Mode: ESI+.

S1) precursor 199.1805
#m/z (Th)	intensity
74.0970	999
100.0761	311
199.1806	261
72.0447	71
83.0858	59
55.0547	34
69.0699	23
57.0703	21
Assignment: Likely formula C11H22N2O ([M+H]+, ion C11H23N2O+). tR 5.0 min.
Chance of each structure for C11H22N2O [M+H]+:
- 3-cyclohexyl-1,1-diethylurea, CCN(CC)C(=O)NC1CCCCC1, p=0.20
- not listed, p=0.80
Peak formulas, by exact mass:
- 199.1806 = precursor
- 100.0761 = C5H10NO+
- 83.0858 = C6H11+
- 74.0970 = C4H12N+
- 72.0447 = C3H6NO+

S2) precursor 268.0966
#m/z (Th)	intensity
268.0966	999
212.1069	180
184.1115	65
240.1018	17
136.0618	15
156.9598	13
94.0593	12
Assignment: Ion formula C16H14NO3+; adduct and structure open. tR 5.0 min.
Chance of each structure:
- Coumarin 343, O=C(O)c1cc2cc3c4c(c2oc1=O)CCCN4CCC3 as [M+H-H2O]+, p=0.30
- Cc1cc(=O)oc2c1c(=O)n1c3c(cccc23)CCC1 as [M+H]+, p=0.04
- not listed, p=0.66
Peak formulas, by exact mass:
- 268.0966 = precursor
- 240.1018 = C15H14NO2+
- 212.1069 = C14H14NO+
- 184.1115 = C13H14N+

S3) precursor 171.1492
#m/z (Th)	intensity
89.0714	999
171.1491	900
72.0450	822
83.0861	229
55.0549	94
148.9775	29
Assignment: Likely formula C9H18N2O ([M+H]+, ion C9H19N2O+). tR 5.1 min.
Chance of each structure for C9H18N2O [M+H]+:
- 3-Cyclohexyl-1,1-dimethylurea, CN(C)C(=O)NC1CCCCC1, p=0.28
- not listed, p=0.72
Peak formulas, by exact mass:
- 171.1491 = precursor
- 89.0714 = C3H9N2O+
- 83.0861 = C6H11+
- 72.0450 = C3H6NO+
- 55.0549 = C4H7+

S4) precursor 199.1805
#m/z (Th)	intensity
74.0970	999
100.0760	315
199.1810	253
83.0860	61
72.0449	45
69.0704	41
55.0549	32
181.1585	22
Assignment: Likely formula C11H22N2O ([M+H]+, ion C11H23N2O+). tR 5.1 min.
Chance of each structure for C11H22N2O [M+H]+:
- 3-cyclohexyl-1,1-diethylurea, CCN(CC)C(=O)NC1CCCCC1, p=0.20
- not listed, p=0.80
Peak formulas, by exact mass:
- 199.1810 = precursor
- 100.0760 = C5H10NO+
- 83.0860 = C6H11+
- 74.0970 = C4H12N+
- 72.0449 = C3H6NO+
- 69.0704 = C5H9+

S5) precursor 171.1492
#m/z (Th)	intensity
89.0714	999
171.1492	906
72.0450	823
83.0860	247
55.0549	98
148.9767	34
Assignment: Likely formula C9H18N2O ([M+H]+, ion C9H19N2O+). tR 5.2 min.
Chance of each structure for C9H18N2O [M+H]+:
- 3-Cyclohexyl-1,1-dimethylurea, CN(C)C(=O)NC1CCCCC1, p=0.28
- not listed, p=0.72
Peak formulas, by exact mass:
- 171.1492 = precursor
- 89.0714 = C3H9N2O+
- 83.0860 = C6H11+
- 72.0450 = C3H6NO+
- 55.0549 = C4H7+

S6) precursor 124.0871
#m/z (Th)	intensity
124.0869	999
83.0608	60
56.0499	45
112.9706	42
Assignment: Ion formula C6H10N3+; adduct and structure open. tR 5.2 min.
Peak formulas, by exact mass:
- 124.0869 = precursor
- 83.0608 = C4H7N2+
- 56.0499 = C3H6N+

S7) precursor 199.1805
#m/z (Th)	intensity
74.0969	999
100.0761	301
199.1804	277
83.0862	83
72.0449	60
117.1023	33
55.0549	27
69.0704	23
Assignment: Likely formula C11H22N2O ([M+H]+, ion C11H23N2O+). tR 5.2 min.
Chance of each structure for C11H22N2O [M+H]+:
- 3-cyclohexyl-1,1-diethylurea, CCN(CC)C(=O)NC1CCCCC1, p=0.20
- not listed, p=0.80
Peak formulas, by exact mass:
- 199.1804 = precursor
- 100.0761 = C5H10NO+
- 83.0862 = C6H11+
- 74.0969 = C4H12N+
- 72.0449 = C3H6NO+

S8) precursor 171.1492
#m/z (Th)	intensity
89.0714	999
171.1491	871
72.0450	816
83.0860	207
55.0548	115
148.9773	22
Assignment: Likely formula C9H18N2O ([M+H]+, ion C9H19N2O+). tR 5.3 min.
Chance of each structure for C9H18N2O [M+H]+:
- 3-Cyclohexyl-1,1-dimethylurea, CN(C)C(=O)NC1CCCCC1, p=0.28
- not listed, p=0.72
Peak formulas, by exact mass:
- 171.1491 = precursor
- 89.0714 = C3H9N2O+
- 83.0860 = C6H11+
- 72.0450 = C3H6NO+
- 55.0548 = C4H7+

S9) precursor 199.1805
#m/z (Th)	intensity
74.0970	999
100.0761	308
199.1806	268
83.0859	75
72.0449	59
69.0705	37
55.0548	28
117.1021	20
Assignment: Likely formula C11H22N2O ([M+H]+, ion C11H23N2O+). Class: Organic carbonic acids and derivatives. tR 5.3 min.
Chance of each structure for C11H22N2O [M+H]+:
- 3-cyclohexyl-1,1-diethylurea, CCN(CC)C(=O)NC1CCCCC1, p=0.20
- not listed, p=0.80
Peak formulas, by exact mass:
- 199.1806 = precursor
- 100.0761 = C5H10NO+
- 83.0859 = C6H11+
- 74.0970 = C4H12N+
- 72.0449 = C3H6NO+

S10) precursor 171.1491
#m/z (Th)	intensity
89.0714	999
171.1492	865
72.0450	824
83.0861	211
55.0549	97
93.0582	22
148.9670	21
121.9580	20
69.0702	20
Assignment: Likely formula C9H18N2O ([M+H]+, ion C9H19N2O+). tR 5.3 min.
Chance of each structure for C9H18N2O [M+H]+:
- 3-Cyclohexyl-1,1-dimethylurea, CN(C)C(=O)NC1CCCCC1, p=0.28
- not listed, p=0.72
Peak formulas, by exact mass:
- 171.1492 = precursor
- 89.0714 = C3H9N2O+
- 83.0861 = C6H11+
- 72.0450 = C3H6NO+
- 55.0549 = C4H7+

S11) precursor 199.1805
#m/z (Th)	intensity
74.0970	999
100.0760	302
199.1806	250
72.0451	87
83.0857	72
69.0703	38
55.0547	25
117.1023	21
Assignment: Likely formula C11H22N2O ([M+H]+, ion C11H23N2O+). tR 5.4 min.
Chance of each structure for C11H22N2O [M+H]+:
- 3-cyclohexyl-1,1-diethylurea, CCN(CC)C(=O)NC1CCCCC1, p=0.20
- not listed, p=0.80
Peak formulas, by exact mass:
- 199.1806 = precursor
- 100.0760 = C5H10NO+
- 83.0857 = C6H11+
- 74.0970 = C4H12N+
- 72.0451 = C3H6NO+

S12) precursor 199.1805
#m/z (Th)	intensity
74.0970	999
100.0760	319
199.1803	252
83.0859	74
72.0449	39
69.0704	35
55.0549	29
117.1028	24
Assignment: Likely formula C11H22N2O ([M+H]+, ion C11H23N2O+). tR 5.5 min.
Chance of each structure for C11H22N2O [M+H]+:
- 3-cyclohexyl-1,1-diethylurea, CCN(CC)C(=O)NC1CCCCC1, p=0.20
- not listed, p=0.80
Peak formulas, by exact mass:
- 199.1803 = precursor
- 100.0760 = C5H10NO+
- 83.0859 = C6H11+
- 74.0970 = C4H12N+

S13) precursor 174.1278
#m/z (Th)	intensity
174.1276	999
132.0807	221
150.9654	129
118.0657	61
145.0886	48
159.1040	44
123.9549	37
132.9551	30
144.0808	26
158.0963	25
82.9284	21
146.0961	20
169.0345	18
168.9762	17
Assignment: Likely formula C12H15N ([M+H]+, ion C12H16N+). tR 5.5 min.
Chance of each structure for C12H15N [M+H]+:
- 2,2,4-Trimethyl-1,2-dihydroquinoline, CC1=CC(C)(C)Nc2ccccc21, p=0.33
- 2,3,3a,4,5,6-hexahydro-1H-benzo[de]quinoline, c1cc2c3c(c1)NCCC3CCC2, p=0.03
- not listed, p=0.64
Peak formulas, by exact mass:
- 174.1276 = precursor
- 159.1040 = C11H13N+•
- 158.0963 = C11H12N+
- 146.0961 = C10H12N+
- 145.0886 = C10H11N+•
- 144.0808 = C10H10N+
- 132.0807 = C9H10N+
- 118.0657 = C8H8N+

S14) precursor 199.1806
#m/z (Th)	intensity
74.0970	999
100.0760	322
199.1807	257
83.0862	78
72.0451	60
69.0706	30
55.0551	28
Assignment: Likely formula C11H22N2O ([M+H]+, ion C11H23N2O+). Class: Organic carbonic acids and derivatives. tR 5.6 min.
Chance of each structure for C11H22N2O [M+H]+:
- 3-cyclohexyl-1,1-diethylurea, CCN(CC)C(=O)NC1CCCCC1, p=0.20
- not listed, p=0.80
Peak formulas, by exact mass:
- 199.1807 = precursor
- 100.0760 = C5H10NO+
- 83.0862 = C6H11+
- 74.0970 = C4H12N+
- 72.0451 = C3H6NO+

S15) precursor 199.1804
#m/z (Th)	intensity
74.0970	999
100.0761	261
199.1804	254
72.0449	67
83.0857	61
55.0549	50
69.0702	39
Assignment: Likely formula C11H22N2O ([M+H]+, ion C11H23N2O+). tR 5.7 min.
Chance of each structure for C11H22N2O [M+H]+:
- 3-cyclohexyl-1,1-diethylurea, CCN(CC)C(=O)NC1CCCCC1, p=0.20
- not listed, p=0.80
Peak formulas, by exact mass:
- 199.1804 = precursor
- 100.0761 = C5H10NO+
- 83.0857 = C6H11+
- 74.0970 = C4H12N+
- 72.0449 = C3H6NO+
- 55.0549 = C4H7+

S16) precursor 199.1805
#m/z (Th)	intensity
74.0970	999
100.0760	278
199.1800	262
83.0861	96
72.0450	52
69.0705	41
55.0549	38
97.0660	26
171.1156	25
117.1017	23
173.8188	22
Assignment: Likely formula C11H22N2O ([M+H]+, ion C11H23N2O+). tR 5.7 min.
Chance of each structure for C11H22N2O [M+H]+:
- 3-cyclohexyl-1,1-diethylurea, CCN(CC)C(=O)NC1CCCCC1, p=0.20
- not listed, p=0.80
Peak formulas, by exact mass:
- 199.1800 = precursor
- 100.0760 = C5H10NO+
- 83.0861 = C6H11+
- 74.0970 = C4H12N+
- 72.0450 = C3H6NO+
- 69.0705 = C5H9+

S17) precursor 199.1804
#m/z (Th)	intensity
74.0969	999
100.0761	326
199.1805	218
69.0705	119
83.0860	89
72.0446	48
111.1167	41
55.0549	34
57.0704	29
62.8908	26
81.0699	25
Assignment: Likely formula C11H22N2O ([M+H]+, ion C11H23N2O+). Class: Organic carbonic acids and derivatives. tR 5.8 min.
Chance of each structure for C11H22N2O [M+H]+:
- 3-cyclohexyl-1,1-diethylurea, CCN(CC)C(=O)NC1CCCCC1, p=0.20
- not listed, p=0.80
Peak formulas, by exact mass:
- 199.1805 = precursor
- 111.1167 = C8H15+
- 100.0761 = C5H10NO+
- 83.0860 = C6H11+
- 74.0969 = C4H12N+
- 72.0446 = C3H6NO+
- 69.0705 = C5H9+

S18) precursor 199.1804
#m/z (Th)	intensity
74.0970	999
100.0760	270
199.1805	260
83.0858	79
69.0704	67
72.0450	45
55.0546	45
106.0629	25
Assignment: Likely formula C11H22N2O ([M+H]+, ion C11H23N2O+). tR 5.9 min.
Chance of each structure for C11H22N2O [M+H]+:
- 3-cyclohexyl-1,1-diethylurea, CCN(CC)C(=O)NC1CCCCC1, p=0.20
- not listed, p=0.80
Peak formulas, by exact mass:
- 199.1805 = precursor
- 100.0760 = C5H10NO+
- 83.0858 = C6H11+
- 74.0970 = C4H12N+
- 72.0450 = C3H6NO+
- 69.0704 = C5H9+
- 55.0546 = C4H7+

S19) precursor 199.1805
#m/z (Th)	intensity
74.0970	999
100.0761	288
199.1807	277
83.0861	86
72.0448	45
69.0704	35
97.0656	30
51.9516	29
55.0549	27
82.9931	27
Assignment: Likely formula C11H22N2O ([M+H]+, ion C11H23N2O+). Class: Organic carbonic acids and derivatives. tR 6.0 min.
Chance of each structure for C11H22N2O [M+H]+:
- 3-cyclohexyl-1,1-diethylurea, CCN(CC)C(=O)NC1CCCCC1, p=0.20
- not listed, p=0.80
Peak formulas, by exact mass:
- 199.1807 = precursor
- 100.0761 = C5H10NO+
- 83.0861 = C6H11+
- 74.0970 = C4H12N+
- 72.0448 = C3H6NO+

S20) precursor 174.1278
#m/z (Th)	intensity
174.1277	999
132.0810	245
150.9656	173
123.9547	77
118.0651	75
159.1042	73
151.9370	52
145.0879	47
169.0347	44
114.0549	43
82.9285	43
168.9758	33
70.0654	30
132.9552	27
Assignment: Likely formula C12H15N ([M+H]+, ion C12H16N+). tR 6.1 min.
Chance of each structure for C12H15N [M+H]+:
- 2,2,4-Trimethyl-1,2-dihydroquinoline, CC1=CC(C)(C)Nc2ccccc21, p=0.33
- CC1Cc2cccc3c2N1C(C)C3, p=0.05
- not listed, p=0.62
Peak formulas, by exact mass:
- 174.1277 = precursor
- 159.1042 = C11H13N+•
- 145.0879 = C10H11N+•
- 132.0810 = C9H10N+
- 118.0651 = C8H8N+
- 70.0654 = C4H8N+

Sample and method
Acquired on: Q Exactive HF
Study design: Pulldown of small molecules binding E. coli CutA from cell extracts of Synechococcus elongatus delta cutA or E. coli wild type. Extracts were incubated with CutA or without protein (control), then extracted with ethyl acetate and analysed by LC-MS.
Run type: pooled QC
Study: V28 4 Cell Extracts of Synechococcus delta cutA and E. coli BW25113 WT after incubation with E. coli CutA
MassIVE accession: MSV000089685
